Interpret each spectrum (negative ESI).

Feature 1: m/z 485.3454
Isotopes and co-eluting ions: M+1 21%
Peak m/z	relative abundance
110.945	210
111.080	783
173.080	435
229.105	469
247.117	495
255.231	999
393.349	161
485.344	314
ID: Fragment formulas: 255.231 C16H31O2-, 247.117 C11H19O6-, 229.105 C11H17O5-, 173.080 C8H13O4-. Ion formula C27H49O7-; adduct and structure open. Class: Glycerolipids. Eluted at 17.0 min. Energy setting: 25.

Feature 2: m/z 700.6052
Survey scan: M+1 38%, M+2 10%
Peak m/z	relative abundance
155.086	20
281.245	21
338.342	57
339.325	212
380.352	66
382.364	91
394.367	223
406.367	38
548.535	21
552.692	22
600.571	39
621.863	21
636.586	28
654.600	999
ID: Fragments: 654.600 C40H80NO5-, 394.367 C25H48NO2-, 380.352 C24H46NO2-, 339.325 C22H43O2-. Ion formula C41H82NO7-; adduct and structure open. Eluted at 12.5 min. Energy setting: 25.

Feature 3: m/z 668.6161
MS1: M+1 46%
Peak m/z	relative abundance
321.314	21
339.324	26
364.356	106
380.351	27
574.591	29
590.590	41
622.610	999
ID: Fragment formulas: 622.610 C40H80NO3-, 364.356 C24H46NO-. Ion formula C41H82NO5-; adduct and structure open. Class: Sphingolipids. Eluted at 14.2 min. Energy setting: 25.

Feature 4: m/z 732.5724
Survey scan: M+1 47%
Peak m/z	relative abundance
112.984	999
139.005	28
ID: Ion formula C42H79NNaO7-; adduct and structure open. This ion alone may not settle the call. Eluted at 12.7 min. Energy setting: 25.

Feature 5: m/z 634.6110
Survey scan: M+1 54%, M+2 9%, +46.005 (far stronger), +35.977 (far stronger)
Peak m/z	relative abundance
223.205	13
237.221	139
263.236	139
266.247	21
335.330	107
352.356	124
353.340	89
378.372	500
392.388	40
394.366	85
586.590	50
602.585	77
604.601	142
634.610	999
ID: Fragment formulas: 604.601 C40H78NO2-, 378.372 C25H48NO-, 352.356 C23H46NO-, 335.330 C23H43O-, 263.236 C18H31O-, 237.221 C16H29O-. Ion formula C41H80NO3-; adduct and structure open. Eluted at 14.3 min. Energy setting: 25.

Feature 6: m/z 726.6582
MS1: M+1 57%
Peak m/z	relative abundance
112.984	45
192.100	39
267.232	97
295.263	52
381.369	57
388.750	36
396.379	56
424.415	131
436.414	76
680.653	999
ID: Assigned ions: 680.653 C43H86NO4-, 295.263 C19H35O2-. Ion formula C44H88NO6-; adduct and structure open. Class: Sphingolipids. Eluted at 14.8 min. Energy setting: 25.

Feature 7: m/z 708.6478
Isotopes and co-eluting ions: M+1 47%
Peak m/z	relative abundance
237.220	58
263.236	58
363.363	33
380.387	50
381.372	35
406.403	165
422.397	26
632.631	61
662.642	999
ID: Ion formula C44H86NO5-; adduct and structure open. Class: Sphingolipids. Eluted at 15.0 min. Energy setting: 25.

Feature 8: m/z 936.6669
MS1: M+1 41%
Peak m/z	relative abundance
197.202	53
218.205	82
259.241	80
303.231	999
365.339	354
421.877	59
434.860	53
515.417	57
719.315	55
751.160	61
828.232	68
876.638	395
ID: Head-group and chain ions give phosphatidylcholine: PC 20:4_24:1, C52H94NO8P, [M+HCOO]-. Eluted at 12.4 min. Energy setting: 25.

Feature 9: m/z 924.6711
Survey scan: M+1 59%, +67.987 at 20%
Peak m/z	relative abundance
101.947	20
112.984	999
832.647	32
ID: Ion formula C50H95NNaO12-; adduct and structure open. This ion alone may not settle the call. Eluted at 13.8 min. Energy setting: 25.

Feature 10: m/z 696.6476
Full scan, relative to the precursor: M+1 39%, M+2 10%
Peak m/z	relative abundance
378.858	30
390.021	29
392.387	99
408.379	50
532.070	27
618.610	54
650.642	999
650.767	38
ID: Main product ions: 650.642 C42H84NO3-, 392.387 C26H50NO-. Ion formula C43H86NO5-; adduct and structure open. Eluted at 15.0 min. Energy setting: 25.

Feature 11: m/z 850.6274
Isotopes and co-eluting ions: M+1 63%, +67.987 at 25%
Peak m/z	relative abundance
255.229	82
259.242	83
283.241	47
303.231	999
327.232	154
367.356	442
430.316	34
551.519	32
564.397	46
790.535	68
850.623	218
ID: Assigned ions: 367.356 C24H47O2-, 303.231 C20H31O2-. C49H89NO8P-; most likely C49H90NO8P as [M-H]-. No structure assigned. Class: Glycerophospholipids. Eluted at 13.8 min. Energy setting: 25.

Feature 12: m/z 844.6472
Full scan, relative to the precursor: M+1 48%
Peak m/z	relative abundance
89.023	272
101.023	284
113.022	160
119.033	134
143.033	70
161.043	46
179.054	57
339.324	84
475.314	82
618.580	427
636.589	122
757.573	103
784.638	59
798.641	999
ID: Assigned ions: 798.641 C46H88NO9-, 636.589 C40H78NO4-, 618.580 C40H76NO3-, 339.324 C22H43O2-, 179.054 C6H11O6-, 143.033 C6H7O4-. Ion formula C47H90NO11-; adduct and structure open. Eluted at 12.5 min. Energy setting: 25.

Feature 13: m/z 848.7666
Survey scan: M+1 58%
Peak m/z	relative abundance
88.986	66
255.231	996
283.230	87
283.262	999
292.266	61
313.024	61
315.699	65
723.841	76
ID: Fragments: 283.262 C18H35O2-, 255.231 C16H31O2-. Ion formula C53H102NO6-; adduct and structure open. Class: Fatty Acyls. Eluted at 16.3 min. Energy setting: 25.

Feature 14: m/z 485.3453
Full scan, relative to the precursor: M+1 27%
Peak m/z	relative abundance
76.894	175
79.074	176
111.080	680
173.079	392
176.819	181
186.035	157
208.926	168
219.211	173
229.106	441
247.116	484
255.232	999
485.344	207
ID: Ion formula C27H49O7-; adduct and structure open. Class: Glycerolipids. Eluted at 15.4 min. Energy setting: 25.

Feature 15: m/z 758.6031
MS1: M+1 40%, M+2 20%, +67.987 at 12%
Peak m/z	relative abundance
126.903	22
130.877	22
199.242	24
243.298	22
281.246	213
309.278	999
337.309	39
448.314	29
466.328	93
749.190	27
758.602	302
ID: Fragment formulas: 466.328 C23H49NO6P-, 309.278 C20H37O2-, 281.246 C18H33O2-. Ion formula C43H85NO7P-; adduct and structure open. Class: Glycerophospholipids. Eluted at 13.4 min. Energy setting: 25.

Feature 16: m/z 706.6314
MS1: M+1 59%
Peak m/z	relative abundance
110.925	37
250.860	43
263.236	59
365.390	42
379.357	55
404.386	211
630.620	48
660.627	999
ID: Fragments: 660.627 C43H82NO3-, 404.386 C27H50NO-, 263.236 C18H31O-. Ion formula C44H84NO5-; adduct and structure open. Class: Sphingolipids. Eluted at 14.2 min. Energy setting: 25.

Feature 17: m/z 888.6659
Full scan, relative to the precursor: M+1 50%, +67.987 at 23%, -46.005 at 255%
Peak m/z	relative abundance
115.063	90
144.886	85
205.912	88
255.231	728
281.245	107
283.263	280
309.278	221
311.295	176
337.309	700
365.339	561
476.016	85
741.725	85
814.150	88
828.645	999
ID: [M+HCOO]- of PC 40:1, C48H94NO8P (rule-based lipid annotation). Eluted at 13.3 min. Energy setting: 25.

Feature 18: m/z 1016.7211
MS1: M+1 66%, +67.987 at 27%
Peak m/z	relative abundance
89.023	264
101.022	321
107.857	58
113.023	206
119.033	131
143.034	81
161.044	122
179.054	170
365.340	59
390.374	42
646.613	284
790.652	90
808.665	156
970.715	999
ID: Fragment formulas: 970.715 C54H100NO13-, 113.023 C5H5O3-. Ion formula C55H102NO15-; adduct and structure open. Class: Sphingolipids. Eluted at 12.3 min. Energy setting: 25.

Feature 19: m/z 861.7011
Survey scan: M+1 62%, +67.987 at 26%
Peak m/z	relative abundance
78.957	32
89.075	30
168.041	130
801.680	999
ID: Assigned ions: 801.680 C46H94N2O6P-, 168.041 C4H11NO4P-. Level 3: SM 42:0;O2 | C47H97N2O6P | [M+HCOO]-. Eluted at 13.9 min. Energy setting: 25.

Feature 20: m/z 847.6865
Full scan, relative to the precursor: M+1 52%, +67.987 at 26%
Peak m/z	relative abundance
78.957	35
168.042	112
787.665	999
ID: Assigned ions: 787.665 C45H92N2O6P-, 168.042 C4H11NO4P-. sphingomyelin; SM 41:0;O2; C46H95N2O6P; [M+HCOO]-. Eluted at 13.4 min. Energy setting: 25.

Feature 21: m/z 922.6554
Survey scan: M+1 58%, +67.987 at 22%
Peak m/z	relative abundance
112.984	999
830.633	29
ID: Ion formula C50H93NNaO12-; adduct and structure open. This ion alone may not settle the call. Eluted at 12.8 min. Energy setting: 25.

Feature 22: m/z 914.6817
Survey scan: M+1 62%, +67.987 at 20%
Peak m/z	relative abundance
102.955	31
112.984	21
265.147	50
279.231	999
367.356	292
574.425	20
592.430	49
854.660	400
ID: Main product ions: 854.660 C49H93NO8P-, 279.231 C18H31O2-. phosphatidylcholine; PC 18:2_24:0; C50H96NO8P; [M+HCOO]-. Eluted at 13.7 min. Energy setting: 25.

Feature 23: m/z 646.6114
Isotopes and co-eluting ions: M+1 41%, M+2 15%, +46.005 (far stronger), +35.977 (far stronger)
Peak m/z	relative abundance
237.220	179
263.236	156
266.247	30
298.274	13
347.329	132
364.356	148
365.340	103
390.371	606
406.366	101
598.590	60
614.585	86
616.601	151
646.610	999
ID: Fragment formulas: 390.371 C26H48NO-, 263.236 C18H31O-, 237.220 C16H29O-. Ion formula C42H80NO3-; adduct and structure open. Class: Sphingolipids. Eluted at 13.7 min. Energy setting: 25.

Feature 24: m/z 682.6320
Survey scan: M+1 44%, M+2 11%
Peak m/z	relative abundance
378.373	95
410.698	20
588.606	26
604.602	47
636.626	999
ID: Ion formula C42H84NO5-; adduct and structure open. Class: Sphingolipids. Eluted at 14.7 min. Energy setting: 25.

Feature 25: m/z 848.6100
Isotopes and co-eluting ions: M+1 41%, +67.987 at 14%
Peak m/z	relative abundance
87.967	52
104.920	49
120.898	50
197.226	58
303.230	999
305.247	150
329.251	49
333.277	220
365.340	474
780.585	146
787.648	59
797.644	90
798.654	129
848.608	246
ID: Main product ions: 365.340 C24H45O2-, 333.277 C22H37O2-, 305.247 C20H33O2-, 303.230 C20H31O2-. Lipid PE 44:5 (C49H88NO8P, [M-H]-); chains and positions are not fixed. Eluted at 12.7 min. Energy setting: 25.

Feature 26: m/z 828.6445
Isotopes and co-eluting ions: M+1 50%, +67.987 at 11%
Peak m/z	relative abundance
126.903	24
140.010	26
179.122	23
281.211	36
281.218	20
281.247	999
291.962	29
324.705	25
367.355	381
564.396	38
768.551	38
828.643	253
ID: Peaks explained: 367.355 C24H47O2-, 281.247 C18H33O2-. Head-group and chain ions give phosphatidylethanolamine: PE 18:1_24:0, C47H92NO8P, [M-H]-. Eluted at 14.7 min. Energy setting: 25.

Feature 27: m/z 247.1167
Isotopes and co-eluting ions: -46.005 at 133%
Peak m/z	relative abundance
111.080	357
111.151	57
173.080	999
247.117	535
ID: Assigned ions: 173.080 C8H13O4-, 111.080 C7H11O-. Ion formula C11H19O6-; adduct and structure open. Class: Hydroxy acids and derivatives. Eluted at 15.8 min. Energy setting: 25.

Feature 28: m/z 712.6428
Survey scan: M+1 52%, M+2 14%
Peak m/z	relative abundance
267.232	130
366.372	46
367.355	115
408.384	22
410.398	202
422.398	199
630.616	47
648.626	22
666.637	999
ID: Fragments: 666.637 C42H84NO4-, 422.398 C27H52NO2-, 410.398 C26H52NO2-. Ion formula C43H86NO6-; adduct and structure open. Class: Sphingolipids. Eluted at 14.2 min. Energy setting: 25.

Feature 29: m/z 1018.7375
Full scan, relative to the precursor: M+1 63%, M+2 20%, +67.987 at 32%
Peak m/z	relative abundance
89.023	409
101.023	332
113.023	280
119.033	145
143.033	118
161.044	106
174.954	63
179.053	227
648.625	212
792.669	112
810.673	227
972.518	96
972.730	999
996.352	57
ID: Main product ions: 972.730 C54H102NO13-, 113.023 C5H5O3-, 101.023 C4H5O3-. Ion formula C55H104NO15-; adduct and structure open. Class: Sphingolipids. Eluted at 13.4 min. Energy setting: 25.

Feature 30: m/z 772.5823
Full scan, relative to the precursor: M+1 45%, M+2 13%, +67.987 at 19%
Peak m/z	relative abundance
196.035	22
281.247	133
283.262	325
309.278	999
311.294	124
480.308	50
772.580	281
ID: Fragment formulas: 311.294 C20H39O2-, 309.278 C20H37O2-, 283.262 C18H35O2-, 281.247 C18H33O2-. Level 3: PE 38:1 | C43H84NO8P | [M-H]-. Eluted at 12.7 min. Energy setting: 25.

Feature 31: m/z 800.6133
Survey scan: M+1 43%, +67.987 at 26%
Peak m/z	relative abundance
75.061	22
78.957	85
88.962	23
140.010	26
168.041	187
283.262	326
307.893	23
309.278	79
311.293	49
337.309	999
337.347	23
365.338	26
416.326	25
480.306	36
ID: [M-H]- of PE 18:0_22:1, C45H88NO8P (rule-based lipid annotation). Double-bond positions are not determined. Eluted at 13.6 min. Energy setting: 25.

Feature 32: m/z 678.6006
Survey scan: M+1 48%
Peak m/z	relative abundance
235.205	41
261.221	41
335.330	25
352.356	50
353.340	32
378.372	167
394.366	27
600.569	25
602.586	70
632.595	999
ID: Fragment formulas: 632.595 C41H78NO3-, 378.372 C25H48NO-, 352.356 C23H46NO-, 261.221 C18H29O-, 235.205 C16H27O-. Ion formula C42H80NO5-; adduct and structure open. Eluted at 13.4 min. Energy setting: 25.

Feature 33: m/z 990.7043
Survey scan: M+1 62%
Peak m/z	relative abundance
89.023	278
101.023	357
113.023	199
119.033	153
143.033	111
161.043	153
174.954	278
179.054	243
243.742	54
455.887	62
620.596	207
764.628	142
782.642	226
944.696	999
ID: Fragments: 944.696 C52H98NO13-, 101.023 C4H5O3-. C53H100NO15-; most likely C52H99NO13 as [M+HCOO]-. No structure assigned. Eluted at 12.4 min. Energy setting: 25.

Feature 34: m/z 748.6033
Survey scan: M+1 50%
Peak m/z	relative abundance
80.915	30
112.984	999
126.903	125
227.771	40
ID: Ion formula C43H83NNaO7-; adduct and structure open. This ion alone may not settle the call. Eluted at 14.3 min. Energy setting: 25.

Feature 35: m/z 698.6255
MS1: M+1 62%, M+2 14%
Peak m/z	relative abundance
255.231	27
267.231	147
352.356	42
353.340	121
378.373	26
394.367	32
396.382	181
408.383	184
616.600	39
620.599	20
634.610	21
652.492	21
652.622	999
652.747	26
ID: Peaks explained: 652.622 C41H82NO4-, 408.383 C26H50NO2-. Ion formula C42H84NO6-; adduct and structure open. Class: Sphingolipids. Eluted at 13.7 min. Energy setting: 25.

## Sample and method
Mass spectrometer: Thermo Q Exactive Plus Orbitrap
Run type: pooled QC
Method: negative mode, reversed phase C18
Sample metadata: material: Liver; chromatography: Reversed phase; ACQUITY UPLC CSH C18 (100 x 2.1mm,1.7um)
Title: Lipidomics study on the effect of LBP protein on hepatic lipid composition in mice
